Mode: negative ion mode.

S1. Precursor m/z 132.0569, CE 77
++++ [over 50%]: 67.030 [C3H3N2-], 91.030 [C5H3N2-], 132.057 [C7H6N3- (precursor)] | +++ [15 to 50%]: 40.019 [C2H2N-], 50.004 [C3N-], 53.062, 65.015 [C3HN2-], 105.046 [C6H5N2-] | ++ [4 to 15%]: 64.019 [C4H2N-]
Annotation: Ion formula C7H6N3-; adduct and structure open. Elutes at 19.7 min.

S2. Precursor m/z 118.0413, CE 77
++++ [over 50%]: 64.020 [C4H2N-], 77.015 [C4HN2-], 91.030 [C5H3N2-], 100.926, 118.041 [C6H4N3- (precursor)] | +++ [15 to 50%]: 50.004 [C3N-], 65.015 [C3HN2-]
Annotation: C6H4N3-; most likely C6H5N3 as [M-H]-. No structure assigned. Elutes at 19.6 min.
Structure candidates for C6H5N3 [M-H]-, most likely first: 0.07 5H-pyrrolo[2,3-b]pyrazine, c1cnc2[nH]ccc2n1; 0.05 propane-1,1,3-tricarbonitrile, N#CCCC(C#N)C#N; 0.03 Pyrazolopyrimidine, c1cnc2ccnn2c1; 0.85 other

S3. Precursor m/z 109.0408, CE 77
++++ [over 50%]: 67.030 [C3H3N2-], 109.041 [C5H5N2O- (precursor)] | +++ [15 to 50%]: 82.030 [C4H4NO-] | ++ [4 to 15%]: 40.019 [C2H2N-], 41.999 [CNO-], 50.004 [C3N-], 58.030, 65.015 [C3HN2-] | + [up to 4%]: 68.015
Annotation: C5H5N2O-; most likely C5H6N2O as [M-H]-. No structure assigned. Elutes at 19.7 min.
Structure candidates for C5H6N2O [M-H]-, most likely first: 0.30 N-[(Z)-2-cyanoethenyl]acetamide, CC(=O)NC=CC#N; 0.08 N-(1-cyanoethenyl)acetamide, C=C(C#N)NC(C)=O; 0.62 other

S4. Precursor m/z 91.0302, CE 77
++++ [over 50%]: 91.030 [C5H3N2- (precursor)] | +++ [15 to 50%]: 40.019, 50.004 [C3N-], 64.019 [C4H2N-] | ++ [4 to 15%]: 64.007 [C3N2-•]
Annotation: Ion formula C5H3N2-; adduct and structure open. Elutes at 19.7 min.

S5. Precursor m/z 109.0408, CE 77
++++ [over 50%]: 67.030 [C3H3N2-], 109.041 [C5H5N2O- (precursor)] | +++ [15 to 50%]: 82.030 [C4H4NO-] | ++ [4 to 15%]: 40.019 [C2H2N-], 41.015, 41.999 [CNO-], 50.004 [C3N-], 58.030, 65.015 [C3HN2-], 68.014 [C3H2NO-] | + [up to 4%]: 56.076, 79.030
Annotation: C5H5N2O-; most likely C5H6N2O as [M-H]-. No structure assigned. Elutes at 19.8 min.
Structure candidates for C5H6N2O [M-H]-, most likely first: 0.30 N-[(Z)-2-cyanoethenyl]acetamide, CC(=O)NC=CC#N; 0.08 N-(1-cyanoethenyl)acetamide, C=C(C#N)NC(C)=O; 0.62 other

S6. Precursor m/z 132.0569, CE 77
++++ [over 50%]: 67.030 [C3H3N2-], 91.030 [C5H3N2-], 132.057 [C7H6N3- (precursor)] | +++ [15 to 50%]: 50.004 [C3N-], 65.015 [C3HN2-], 81.046, 105.046 [C6H5N2-] | ++ [4 to 15%]: 40.019 [C2H2N-], 41.015, 64.019 [C4H2N-], 77.014 [C4HN2-], 82.934, 123.980
Annotation: Ion formula C7H6N3-; adduct and structure open. Elutes at 19.8 min.

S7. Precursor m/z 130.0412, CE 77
++++ [over 50%]: 130.041 [C7H4N3- (precursor)] | +++ [15 to 50%]: 65.015 [C3HN2-] | ++ [4 to 15%]: 42.952, 64.007 [C3N2-•], 89.015
Annotation: C7H4N3-; most likely C7H5N3 as [M-H]-. No structure assigned. Class: Organonitrogen compounds. Elutes at 19.8 min.
Structure candidates for C7H5N3 [M-H]-, most likely first: 0.20 2-methylprop-1-ene-1,1,3-tricarbonitrile, CC(CC#N)=C(C#N)C#N; 0.08 2-(1,3-dihydropyrrol-2-ylidene)propanedinitrile, N#CC(C#N)=C1CC=CN1; 0.05 but-2-ene-1,1,4-tricarbonitrile, N#CCC=CC(C#N)C#N; 0.67 other

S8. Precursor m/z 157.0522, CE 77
++++ [over 50%]: 59.014, 130.041 [C7H4N3-], 157.052 [C8H5N4- (precursor)] | +++ [15 to 50%]: 65.015 [C3HN2-], 83.905, 89.015, 91.031 [C5H3N2-], 115.030
Annotation: C8H5N4-; most likely C8H6N4 as [M-H]-. No structure assigned. Elutes at 19.7 min.
Structure candidates for C8H6N4 [M-H]-, most likely first: 0.06 [3-(cyanoamino)phenyl]cyanamide, N#CNc1cccc(NC#N)c1; 0.06 [2-(cyanoamino)phenyl]cyanamide, N#CNc1ccccc1NC#N; 0.05 quinoxaline-2,3-diimine, N=C1N=c2ccccc2=NC1=N; 0.04 [4-(cyanoamino)phenyl]cyanamide, N#CNc1ccc(NC#N)cc1; 0.79 other

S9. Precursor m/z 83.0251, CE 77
++++ [over 50%]: 83.025 [C3H3N2O- (precursor)] | +++ [15 to 50%]: 41.015 | ++ [4 to 15%]: 40.019 [C2H2N-], 41.999 [CNO-] | + [up to 4%]: 40.007, 65.999 [C3NO-], 68.002 [C2N2O-•], 77.072
Annotation: Ion formula C3H3N2O-; adduct and structure open. Elutes at 19.7 min.

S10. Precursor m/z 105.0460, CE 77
++++ [over 50%]: 105.046 [C6H5N2- (precursor)] | +++ [15 to 50%]: 40.019 [C2H2N-], 64.020 [C4H2N-] | ++ [4 to 15%]: 41.015
Annotation: Ion formula C6H5N2-; adduct and structure open. Elutes at 19.8 min.

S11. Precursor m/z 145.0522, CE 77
++++ [over 50%]: 118.041 [C6H4N3-], 145.051 [C7H5N4- (precursor)] | ++ [4 to 15%]: 52.965, 54.969, 65.015 [C3HN2-], 75.061
Annotation: C7H5N4-; most likely C7H6N4 as [M-H]-. No structure assigned. Elutes at 19.7 min.

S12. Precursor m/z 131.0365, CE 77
++++ [over 50%]: 65.015 [C3HN2-], 131.036 [C6H3N4- (precursor)] | +++ [15 to 50%]: 89.015, 90.010 [C4N3-] | ++ [4 to 15%]: 64.007 [C3N2-•], 75.016
Annotation: Ion formula C6H3N4-; adduct and structure open. Class: Organonitrogen compounds. Elutes at 19.8 min.

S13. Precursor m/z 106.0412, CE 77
++++ [over 50%]: 106.041 [C5H4N3- (precursor)] | +++ [15 to 50%]: 41.015 | ++ [4 to 15%]: 64.019 [C4H2N-], 65.015 [C3HN2-] | + [up to 4%]: 64.007
Annotation: C5H4N3-; most likely C5H5N3 as [M-H]-. No structure assigned. Elutes at 19.7 min.
Structure candidates for C5H5N3 [M-H]-, most likely first: 0.10 5-ethynyl-1H-imidazol-2-amine, C#Cc1cnc(N)[nH]1; 0.04 CC(CC#N)=NC#N (in silico); 0.86 other

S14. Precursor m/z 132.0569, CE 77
++++ [over 50%]: 65.015 [C3HN2-] | +++ [15 to 50%]: 41.015, 91.030 [C5H3N2-], 106.041 [C5H4N3-] | ++ [4 to 15%]: 66.010, 92.026 [C4H2N3-]
Annotation: Ion formula C7H6N3-; adduct and structure open. Elutes at 19.7 min.

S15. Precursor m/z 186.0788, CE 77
++++ [over 50%]: 121.052 [C5H5N4-] | +++ [15 to 50%]: 60.917, 65.015 [C3HN2-], 144.057 [C8H6N3-], 159.068 [C8H7N4-], 186.081
Annotation: C9H8N5-; most likely C9H9N5 as [M-H]-. No structure assigned. Elutes at 19.8 min.

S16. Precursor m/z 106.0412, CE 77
++++ [over 50%]: 106.041 [C5H4N3- (precursor)] | +++ [15 to 50%]: 41.015 | ++ [4 to 15%]: 64.019 [C4H2N-], 65.015 [C3HN2-]
Annotation: Ion formula C5H4N3-; adduct and structure open. Elutes at 19.7 min.

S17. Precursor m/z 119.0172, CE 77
++++ [over 50%]: 76.970 [CHO2S-], 119.017 [C4H7O2S- (precursor)] | ++ [4 to 15%]: 59.967, 60.975 [CHOS-], 101.007 [C4H5OS-] | + [up to 4%]: 57.994, 59.964
Annotation: Tentative composition C4H7O2S-. Class: Sulfonyls. Elutes at 19.7 min.

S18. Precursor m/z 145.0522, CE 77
++++ [over 50%]: 118.041 [C6H4N3-] | +++ [15 to 50%]: 145.052 [C7H5N4- (precursor)] | ++ [4 to 15%]: 65.015 [C3HN2-], 77.015 [C4HN2-], 81.074
Annotation: C7H5N4-; most likely C7H6N4 as [M-H]-. No structure assigned. Elutes at 19.7 min.

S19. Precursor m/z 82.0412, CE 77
++++ [over 50%]: 41.015, 82.041 [C3H4N3- (precursor)] | +++ [15 to 50%]: 40.019 [C2H2N-] | ++ [4 to 15%]: 63.070
Annotation: Ion formula C3H4N3-; adduct and structure open. Elutes at 19.7 min.

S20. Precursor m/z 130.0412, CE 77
++++ [over 50%]: 65.015 [C3HN2-], 130.041 [C7H4N3- (precursor)] | +++ [15 to 50%]: 89.015 | ++ [4 to 15%]: 74.092, 103.031
Annotation: C7H4N3-; most likely C7H5N3 as [M-H]-. No structure assigned. Elutes at 19.7 min.
Structure candidates for C7H5N3 [M-H]-, most likely first: 0.15 2-methylprop-1-ene-1,1,3-tricarbonitrile, CC(CC#N)=C(C#N)C#N; 0.04 2-(1,3-dihydropyrrol-2-ylidene)propanedinitrile, N#CC(C#N)=C1CC=CN1; 0.03 Cc1[nH]c(C#N)cc1C#N (in silico); 0.03 (4-iminocyclohexa-2,5-dien-1-ylidene)cyanamide, N#CN=C1C=CC(=N)C=C1; 0.75 other

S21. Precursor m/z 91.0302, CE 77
++++ [over 50%]: 91.030 [C5H3N2- (precursor)] | +++ [15 to 50%]: 50.004 [C3N-] | ++ [4 to 15%]: 40.019, 64.007 [C3N2-•], 64.020 [C4H2N-] | + [up to 4%]: 41.940
Annotation: Ion formula C5H3N2-; adduct and structure open. Elutes at 19.8 min.

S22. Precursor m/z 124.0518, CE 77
++++ [over 50%]: 41.015, 82.041 [C3H4N3-] | +++ [15 to 50%]: 82.030 [C4H4NO-], 124.052 [C5H6N3O- (precursor)] | ++ [4 to 15%]: 59.024, 65.015 [C3HN2-]
Annotation: Ion formula C5H6N3O-; adduct and structure open. Elutes at 19.8 min.

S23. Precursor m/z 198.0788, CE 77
++++ [over 50%]: 65.015 [C3HN2-], 171.069 [C9H7N4-], 198.079 [C10H8N5- (precursor)] | +++ [15 to 50%]: 69.018, 105.047, 132.057 [C7H6N3-], 156.043, 156.058 [C9H6N3-]
Annotation: C10H8N5-; most likely C10H9N5 as [M-H]-. No structure assigned. Elutes at 19.7 min.

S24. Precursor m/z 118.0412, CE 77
++++ [over 50%]: 91.030 [C5H3N2-], 118.041 [C6H4N3- (precursor)] | +++ [15 to 50%]: 50.004 [C3N-], 64.019 [C4H2N-], 65.015 [C3HN2-], 77.015 [C4HN2-], 100.926 | ++ [4 to 15%]: 52.019 [C3H2N-], 70.906
Annotation: Ion formula C6H4N3-; adduct and structure open. Elutes at 19.7 min.

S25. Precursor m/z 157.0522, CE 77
++++ [over 50%]: 59.014, 65.015 [C3HN2-], 130.042 [C7H4N3-], 157.052 [C8H5N4- (precursor)] | +++ [15 to 50%]: 43.009, 64.007 [C3N2-•], 66.010, 89.015, 115.030
Annotation: C8H5N4-; most likely C8H6N4 as [M-H]-. No structure assigned. Elutes at 19.6 min.
Structure candidates for C8H6N4 [M-H]-, most likely first: 0.06 [3-(cyanoamino)phenyl]cyanamide, N#CNc1cccc(NC#N)c1; 0.06 [2-(cyanoamino)phenyl]cyanamide, N#CNc1ccccc1NC#N; 0.05 quinoxaline-2,3-diimine, N=C1N=c2ccccc2=NC1=N; 0.04 [4-(cyanoamino)phenyl]cyanamide, N#CNc1ccc(NC#N)cc1; 0.79 other

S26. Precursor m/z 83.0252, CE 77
++++ [over 50%]: 83.025 [C3H3N2O- (precursor)] | +++ [15 to 50%]: 41.015, 41.999 [CNO-] | ++ [4 to 15%]: 40.007, 40.019 [C2H2N-], 68.002 [C2N2O-•] | + [up to 4%]: 65.014 [C3HN2-]
Annotation: Ion formula C3H3N2O-; adduct and structure open. Elutes at 19.7 min.

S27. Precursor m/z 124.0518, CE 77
++++ [over 50%]: 41.015, 82.041 [C3H4N3-], 124.052 [C5H6N3O- (precursor)] | +++ [15 to 50%]: 82.030 [C4H4NO-] | ++ [4 to 15%]: 41.999 [CNO-], 65.015 [C3HN2-], 66.010, 104.136
Annotation: Ion formula C5H6N3O-; adduct and structure open. Elutes at 19.7 min.

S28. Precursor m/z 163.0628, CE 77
++++ [over 50%]: 82.041 [C3H4N3-], 121.052 [C5H5N4-] | +++ [15 to 50%]: 41.015, 55.987, 65.015 [C3HN2-], 121.043
Annotation: C7H7N4O-; most likely C7H8N4O as [M-H]-. No structure assigned. Elutes at 19.7 min.
Structure candidates for C7H8N4O [M-H]-, most likely first: 0.12 2,5-dimethyl-1H-[1,2,4]triazolo[1,5-a]pyrimidin-7-one, Cc1cc(=O)n2[nH]c(C)nc2n1; 0.04 2-amino-5-methyl-6H-pyrazolo[1,5-a]pyrimidin-7-one, CC1=Nc2cc(N)nn2C(=O)C1; 0.84 other

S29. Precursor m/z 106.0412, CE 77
++++ [over 50%]: 106.041 [C5H4N3- (precursor)] | +++ [15 to 50%]: 41.015 | ++ [4 to 15%]: 64.019 [C4H2N-], 65.015 [C3HN2-]
Annotation: C5H4N3-; most likely C5H5N3 as [M-H]-. No structure assigned. Elutes at 19.8 min.
Structure candidates for C5H5N3 [M-H]-, most likely first: 0.10 5-ethynyl-1H-imidazol-2-amine, C#Cc1cnc(N)[nH]1; 0.04 CC(CC#N)=NC#N (in silico); 0.86 other

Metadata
Source: Escherichia coli
Mass spectrometer: Thermo Orbitrap Exploris 240
Preparation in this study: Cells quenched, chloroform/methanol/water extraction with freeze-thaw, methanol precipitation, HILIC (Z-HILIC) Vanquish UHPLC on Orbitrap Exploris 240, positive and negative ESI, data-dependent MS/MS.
Material: bacterial cell pellet
Strain: clinical isolate
Time: 4 h
Dose: 4x MIC
Dataset: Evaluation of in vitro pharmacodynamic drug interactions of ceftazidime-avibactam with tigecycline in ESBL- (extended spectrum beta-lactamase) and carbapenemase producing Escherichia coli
